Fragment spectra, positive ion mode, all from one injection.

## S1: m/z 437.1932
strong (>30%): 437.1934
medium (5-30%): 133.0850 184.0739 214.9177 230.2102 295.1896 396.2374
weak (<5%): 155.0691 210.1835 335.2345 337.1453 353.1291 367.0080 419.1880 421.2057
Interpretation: Unassigned. Elutes at 245 s.

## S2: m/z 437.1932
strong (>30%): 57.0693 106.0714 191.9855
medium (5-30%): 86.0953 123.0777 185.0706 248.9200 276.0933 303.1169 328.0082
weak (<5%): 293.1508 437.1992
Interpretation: No annotation. Elutes at 257 s.

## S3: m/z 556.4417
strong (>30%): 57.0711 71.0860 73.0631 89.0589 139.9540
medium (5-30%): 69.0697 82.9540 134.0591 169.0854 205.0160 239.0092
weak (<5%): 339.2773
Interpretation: Ion formula C28H62NO9+; adduct and structure open. Class: Organooxygen compounds. Elutes at 262 s.
Peaks:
69.0697: C5H9+
71.0860: C5H11+
89.0589: C4H9O2+
169.0854: C9H13O3+

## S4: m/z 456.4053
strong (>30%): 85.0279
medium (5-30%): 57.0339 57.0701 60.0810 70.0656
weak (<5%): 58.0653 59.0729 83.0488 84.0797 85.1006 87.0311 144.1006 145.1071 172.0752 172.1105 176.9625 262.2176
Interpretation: Ion formula C27H54NO4+; adduct and structure open. Class: Fatty Acyls. Elutes at 316 s.
Peaks:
57.0339: C3H5O+
57.0701: C4H9+
60.0810: C3H10N+
70.0656: C4H8N+
83.0488: C5H7O+
84.0797: C5H10N+
85.0279: C4H5O2+
85.1006: C6H13+

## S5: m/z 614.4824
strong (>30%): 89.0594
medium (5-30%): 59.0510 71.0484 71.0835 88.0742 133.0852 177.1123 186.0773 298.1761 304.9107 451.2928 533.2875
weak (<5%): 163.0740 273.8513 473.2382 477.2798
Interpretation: Ion C31H68NO10+, likely [M+NH4]+ of C31H64O10; structure open. Class: Organooxygen compounds. Elutes at 314 s.
Candidates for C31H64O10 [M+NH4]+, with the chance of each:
CCCCCCCCCCCCCOCCOCCOCCOCCOCCOCCOCCOCCOCCO: 0.46
CCCCCCCCOCCOCCOCCOCCOCCOCCOCCOCCOCCOCCCCC: 0.10
CCCCCCCOCCOCCOCCOCCOCCOCCOCCOCCOCCOCCCCCC: 0.09
other: 0.35
Peaks:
71.0484: C4H7O+
89.0594: C4H9O2+
133.0852: C6H13O3+
177.1123: C8H17O4+
298.1761: C16H26O5+•

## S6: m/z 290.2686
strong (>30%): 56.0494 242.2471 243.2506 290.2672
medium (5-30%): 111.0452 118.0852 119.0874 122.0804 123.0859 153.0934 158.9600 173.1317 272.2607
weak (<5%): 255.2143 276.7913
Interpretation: Ion formula C16H36NO3+; adduct and structure open. Elutes at 301 s.
Peaks:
56.0494: C3H6N+
118.0852: C5H12NO2+
122.0804: C4H12NO3+
242.2471: C15H32NO+ (CH4O2 lost)
290.2672: precursor

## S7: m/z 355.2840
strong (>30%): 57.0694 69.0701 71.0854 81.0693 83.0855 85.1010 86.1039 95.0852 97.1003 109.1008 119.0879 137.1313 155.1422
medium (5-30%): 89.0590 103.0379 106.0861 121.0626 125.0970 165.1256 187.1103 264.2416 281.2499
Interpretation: Ion formula C21H39O4+; adduct and structure open. Elutes at 249 s.
Peaks:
57.0694: C4H9+
69.0701: C5H9+
71.0854: C5H11+
81.0693: C6H9+
83.0855: C6H11+
85.1010: C6H13+
95.0852: C7H11+
97.1003: C7H13+
103.0379: C4H7O3+
109.1008: C8H13+
137.1313: C10H17+
155.1422: C10H19O+

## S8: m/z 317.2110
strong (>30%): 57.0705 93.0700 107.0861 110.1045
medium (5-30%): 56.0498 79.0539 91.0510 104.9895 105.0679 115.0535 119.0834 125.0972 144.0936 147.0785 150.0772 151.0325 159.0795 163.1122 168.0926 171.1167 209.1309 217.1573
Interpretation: Ion formula C20H29O3+; adduct and structure open. Elutes at 253 s.
Candidates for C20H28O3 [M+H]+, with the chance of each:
Petasin, C=C(C)C1CC2(C)C(=CC1=O)CCC(OC(=O)C(C)=CC)C2C: 0.23
other: 0.77
Peaks:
57.0705: C4H9+
79.0539: C6H7+
93.0700: C7H9+
107.0861: C8H11+
115.0535: C9H7+
144.0936: C11H12+•
159.0795: C11H11O+
163.1122: C11H15O+
168.0926: C13H12+•
171.1167: C13H15+
217.1573: C15H21O+

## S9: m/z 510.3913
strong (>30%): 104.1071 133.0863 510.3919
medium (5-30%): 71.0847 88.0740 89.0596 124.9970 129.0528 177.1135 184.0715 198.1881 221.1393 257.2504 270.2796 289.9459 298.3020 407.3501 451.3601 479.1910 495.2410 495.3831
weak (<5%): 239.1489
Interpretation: Ion C26H57NO6P+, likely [M+H]+ of C26H56NO6P; structure open. Class: Glycerophospholipids. Elutes at 283 s.
Peaks:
71.0847: C5H11+
104.1071: C5H14NO+
270.2796: C17H36NO+
407.3501: C26H47O3+
510.3919: precursor

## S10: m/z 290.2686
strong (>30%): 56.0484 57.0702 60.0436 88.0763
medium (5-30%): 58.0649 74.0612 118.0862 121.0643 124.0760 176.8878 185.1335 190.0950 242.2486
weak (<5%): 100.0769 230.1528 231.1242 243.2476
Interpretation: Ion formula C16H36NO3+; adduct and structure open. Class: Organonitrogen compounds. Elutes at 276 s.
Candidates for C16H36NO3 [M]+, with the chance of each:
dodecyl-hydroxy-bis(2-hydroxyethyl)azanium, CCCCCCCCCCCC[N+](O)(CCO)CCO: 0.30
other: 0.70
Peaks:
56.0484: C3H6N+
57.0702: C4H9+
58.0649: C3H8N+
60.0436: C2H6NO+
88.0763: C4H10NO+
118.0862: C5H12NO2+
242.2486: C15H32NO+ (CH4O2 lost)

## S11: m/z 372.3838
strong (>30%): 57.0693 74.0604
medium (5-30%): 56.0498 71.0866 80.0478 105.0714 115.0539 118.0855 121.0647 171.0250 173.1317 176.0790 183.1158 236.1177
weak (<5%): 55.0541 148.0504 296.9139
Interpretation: Ion C23H50NO2+, likely [M+H]+ of C23H49NO2; structure open. Elutes at 316 s.
Peaks:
55.0541: C4H7+
56.0498: C3H6N+
57.0693: C4H9+
74.0604: C3H8NO+
118.0855: C5H12NO2+

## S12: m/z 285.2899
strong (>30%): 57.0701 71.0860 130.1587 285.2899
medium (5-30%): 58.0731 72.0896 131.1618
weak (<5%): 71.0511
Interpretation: Ion C17H37N2O+, likely [M+H]+ of C17H36N2O; structure open. Class: Organic carbonic acids and derivatives. Elutes at 317 s.
Candidates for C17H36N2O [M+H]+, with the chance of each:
1,3-dioctylurea, CCCCCCCCNC(=O)NCCCCCCCC: 0.17
other: 0.83
Peaks:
57.0701: C4H9+
71.0860: C5H11+
130.1587: C8H20N+
285.2899: precursor

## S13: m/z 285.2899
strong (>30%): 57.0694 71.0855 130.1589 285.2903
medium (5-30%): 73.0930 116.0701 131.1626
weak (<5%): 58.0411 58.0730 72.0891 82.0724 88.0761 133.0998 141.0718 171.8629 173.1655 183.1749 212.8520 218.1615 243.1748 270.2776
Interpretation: Ion C17H37N2O+, likely [M+H]+ of C17H36N2O; structure open. Class: Organic carbonic acids and derivatives. Elutes at 315 s.
Candidates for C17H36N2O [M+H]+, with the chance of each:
1,3-dioctylurea, CCCCCCCCNC(=O)NCCCCCCCC: 0.16
other: 0.84
Peaks:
57.0694: C4H9+
71.0855: C5H11+
130.1589: C8H20N+
173.1655: C9H21N2O+
285.2903: precursor

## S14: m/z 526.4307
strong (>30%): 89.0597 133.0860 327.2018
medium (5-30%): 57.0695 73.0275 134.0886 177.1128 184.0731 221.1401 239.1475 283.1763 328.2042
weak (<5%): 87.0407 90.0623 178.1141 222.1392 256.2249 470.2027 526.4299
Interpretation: Ion C27H60NO8+, likely [M+NH4]+ of C27H56O8; structure open. Class: Organooxygen compounds. Elutes at 319 s.
Candidates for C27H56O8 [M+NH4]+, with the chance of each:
CCCCCCCCCCCCCOCCOCCOCCOCCOCCOCCOCCO: 0.19
CCCCCCCCCCCC(C)OCCOCCOCCOCCOCCOCCOCCO (in silico): 0.10
other: 0.71
Peaks:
57.0695: C4H9+
73.0275: C3H5O2+
239.1475: C10H23O6+
327.2018: C14H31O8+
526.4299: precursor

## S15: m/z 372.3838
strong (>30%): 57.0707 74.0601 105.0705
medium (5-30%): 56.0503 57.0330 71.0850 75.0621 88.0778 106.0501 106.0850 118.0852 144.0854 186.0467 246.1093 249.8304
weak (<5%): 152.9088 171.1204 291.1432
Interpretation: Ion C23H50NO2+, likely [M+H]+ of C23H49NO2; structure open. Elutes at 320 s.
Peaks:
56.0503: C3H6N+
57.0330: C3H5O+
57.0707: C4H9+
71.0850: C5H11+
74.0601: C3H8NO+
118.0852: C5H12NO2+

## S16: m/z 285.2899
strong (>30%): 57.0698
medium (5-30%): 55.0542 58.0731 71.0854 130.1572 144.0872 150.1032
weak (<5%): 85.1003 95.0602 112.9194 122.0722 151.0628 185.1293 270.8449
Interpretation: Ion C17H37N2O+, likely [M+H]+ of C17H36N2O; structure open. Elutes at 318 s.
Peaks:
55.0542: C4H7+
57.0698: C4H9+
71.0854: C5H11+

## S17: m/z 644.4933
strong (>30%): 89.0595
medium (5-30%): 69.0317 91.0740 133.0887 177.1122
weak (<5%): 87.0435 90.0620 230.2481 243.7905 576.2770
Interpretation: Ion formula C32H70NO11+; adduct and structure open. Class: Organooxygen compounds. Elutes at 256 s.
Peaks:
89.0595: C4H9O2+
177.1122: C8H17O4+

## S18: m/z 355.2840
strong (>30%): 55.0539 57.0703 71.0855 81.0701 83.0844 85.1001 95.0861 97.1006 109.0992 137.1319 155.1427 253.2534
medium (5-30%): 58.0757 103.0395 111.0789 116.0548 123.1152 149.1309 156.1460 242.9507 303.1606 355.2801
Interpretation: Ion formula C21H39O4+; adduct and structure open. Elutes at 247 s.
Peaks:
55.0539: C4H7+
57.0703: C4H9+
71.0855: C5H11+
81.0701: C6H9+
83.0844: C6H11+
85.1001: C6H13+
95.0861: C7H11+
97.1006: C7H13+
103.0395: C4H7O3+
137.1319: C10H17+
155.1427: C10H19O+
253.2534: C17H33O+
355.2801: precursor

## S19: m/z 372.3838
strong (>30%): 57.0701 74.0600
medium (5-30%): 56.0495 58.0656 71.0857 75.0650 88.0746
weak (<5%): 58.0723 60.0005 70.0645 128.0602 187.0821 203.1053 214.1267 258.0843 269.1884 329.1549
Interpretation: Ion C23H50NO2+, likely [M+H]+ of C23H49NO2; structure open. Elutes at 318 s.
Peaks:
56.0495: C3H6N+
57.0701: C4H9+
58.0656: C3H8N+
71.0857: C5H11+
74.0600: C3H8NO+
88.0746: C4H10NO+

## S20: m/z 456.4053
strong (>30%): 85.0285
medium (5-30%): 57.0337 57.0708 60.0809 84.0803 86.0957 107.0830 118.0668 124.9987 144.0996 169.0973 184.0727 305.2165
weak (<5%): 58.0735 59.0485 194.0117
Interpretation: Ion formula C27H54NO4+; adduct and structure open. Class: Fatty Acyls. Elutes at 317 s.
Peaks:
57.0337: C3H5O+
60.0809: C3H10N+
84.0803: C5H10N+
85.0285: C4H5O2+
86.0957: C5H12N+

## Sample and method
Species: Tunicata
Instrument: 6545 Q-TOF LC/MS
Study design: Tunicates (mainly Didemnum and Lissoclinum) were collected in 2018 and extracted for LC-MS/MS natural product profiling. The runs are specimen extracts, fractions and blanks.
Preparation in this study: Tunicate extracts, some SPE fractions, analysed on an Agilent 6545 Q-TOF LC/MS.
Material: tunicate
Method: Agilent 6545 Q-TOF LC/MS
Project: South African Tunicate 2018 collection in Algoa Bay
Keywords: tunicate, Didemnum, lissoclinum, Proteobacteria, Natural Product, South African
